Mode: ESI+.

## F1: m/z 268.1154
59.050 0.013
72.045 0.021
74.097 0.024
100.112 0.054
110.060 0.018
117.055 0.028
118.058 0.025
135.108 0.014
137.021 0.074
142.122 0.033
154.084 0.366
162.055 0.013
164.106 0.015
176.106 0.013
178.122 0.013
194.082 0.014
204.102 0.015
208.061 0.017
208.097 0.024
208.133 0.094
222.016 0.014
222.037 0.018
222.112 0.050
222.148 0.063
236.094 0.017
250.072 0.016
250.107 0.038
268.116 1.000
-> C11H19NNaO5+; most likely C11H19NO5 as [M+Na]+. No structure assigned. Eluted at 2.6 min.
Peak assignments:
  268.116 precursor
  208.097 C11H14NO3+ (H5NaO2 lost)
  154.084 C6H13NNaO2+
  142.122 C8H16NO+
  137.021 C5H6NaO3+
  117.055 C5H9O3+
  110.060 C6H8NO+
  100.112 C6H14N+
  74.097 C4H12N+
  72.045 C3H6NO+

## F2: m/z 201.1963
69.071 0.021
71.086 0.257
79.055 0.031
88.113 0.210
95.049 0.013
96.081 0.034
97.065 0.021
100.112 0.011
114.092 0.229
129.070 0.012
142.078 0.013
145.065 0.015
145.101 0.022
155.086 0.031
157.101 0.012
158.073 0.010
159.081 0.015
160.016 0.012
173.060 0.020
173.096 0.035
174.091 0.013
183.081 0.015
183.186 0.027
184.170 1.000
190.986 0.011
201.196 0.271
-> C11H25N2O+; most likely C11H24N2O as [M+H]+. No structure assigned. Eluted at 2.5 min.
Peak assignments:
  201.196 precursor
  184.170 C11H22NO+ (NH3 lost)
  114.092 C6H12NO+ (C5H13N lost)
  88.113 C5H14N+
  71.086 C5H11+
Ranked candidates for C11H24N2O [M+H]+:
  6-amino-N-(2-methylbutyl)hexanamide, CCC(C)CNC(=O)CCCCCN 23%
  6-amino-N-(3-methylbutyl)hexanamide, CC(C)CCNC(=O)CCCCCN 8%
  something else 69%

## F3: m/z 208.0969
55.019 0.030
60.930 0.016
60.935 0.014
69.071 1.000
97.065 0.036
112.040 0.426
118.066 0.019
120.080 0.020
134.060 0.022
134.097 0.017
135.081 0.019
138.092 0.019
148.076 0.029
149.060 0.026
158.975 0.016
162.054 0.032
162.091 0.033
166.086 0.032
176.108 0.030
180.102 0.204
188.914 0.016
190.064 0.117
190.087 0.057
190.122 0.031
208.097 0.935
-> The ion is C11H14NO3+. Eluted at 2.5 min.
Peak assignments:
  208.097 precursor
  190.087 C11H12NO2+ (H2O lost)
  190.064 C11H10O3+•
  180.102 C10H14NO2+ (CO lost)
  112.040 C5H6NO2+ (C6H8O lost)
  69.071 C5H9+
Ranked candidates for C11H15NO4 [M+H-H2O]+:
  4-methyl-4-(3-methyl-2,5-dioxopyrrol-1-yl)pentanoic acid, CC1=CC(=O)N(C(C)(C)CCC(=O)O)C1=O 6%
  6-(3-methyl-2,5-dioxopyrrol-1-yl)hexanoic acid, CC1=CC(=O)N(CCCCCC(=O)O)C1=O 4%
  something else 90%

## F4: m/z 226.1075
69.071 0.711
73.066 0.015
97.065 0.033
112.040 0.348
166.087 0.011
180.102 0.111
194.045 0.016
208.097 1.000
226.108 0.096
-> C11H16NO4+; most likely C11H15NO4 as [M+H]+. No structure assigned. Eluted at 2.5 min.
Peak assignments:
  226.108 precursor
  208.097 C11H14NO3+ (H2O lost)
  180.102 C10H14NO2+ (CH2O2 lost)
  112.040 C5H6NO2+
  69.071 C5H9+
Ranked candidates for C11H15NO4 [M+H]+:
  6-(3-methyl-2,5-dioxopyrrol-1-yl)hexanoic acid, CC1=CC(=O)N(CCCCCC(=O)O)C1=O 49%
  6-(furan-2-carbonylamino)hexanoic acid, O=C(O)CCCCCNC(=O)c1ccco1 4%
  something else 47%

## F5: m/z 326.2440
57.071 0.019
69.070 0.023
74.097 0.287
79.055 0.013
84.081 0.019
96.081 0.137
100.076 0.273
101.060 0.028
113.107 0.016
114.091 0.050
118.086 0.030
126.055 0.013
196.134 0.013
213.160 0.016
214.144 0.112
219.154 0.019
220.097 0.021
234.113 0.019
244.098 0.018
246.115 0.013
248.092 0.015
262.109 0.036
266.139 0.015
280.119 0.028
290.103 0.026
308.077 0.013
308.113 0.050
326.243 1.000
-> The ion is C17H32N3O3+. Eluted at 2.5 min.
Peak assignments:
  326.243 precursor
  214.144 C11H20NO3+
  213.160 C11H21N2O2+
  196.134 C11H18NO2+
  126.055 C6H8NO2+
  118.086 C5H12NO2+
  114.091 C6H12NO+
  113.107 C6H13N2+
  101.060 C5H9O2+
  100.076 C5H10NO+
  96.081 C6H10N+
  84.081 C5H10N+
  79.055 C6H7+
  74.097 C4H12N+
  69.070 C5H9+
  57.071 C4H9+

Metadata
Source given for the study: environmental samples
Acquired on: Q Exactive HF
Study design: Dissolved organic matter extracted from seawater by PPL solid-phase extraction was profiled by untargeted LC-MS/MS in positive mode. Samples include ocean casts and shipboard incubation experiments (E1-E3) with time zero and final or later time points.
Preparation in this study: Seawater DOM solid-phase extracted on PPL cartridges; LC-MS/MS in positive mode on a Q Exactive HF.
Material: seawater dissolved organic matter
Setting: incubation experiment E1
Extract: PPL solid-phase extraction
Method: LC-MS/MS positive mode, Q Exactive HF
Dataset: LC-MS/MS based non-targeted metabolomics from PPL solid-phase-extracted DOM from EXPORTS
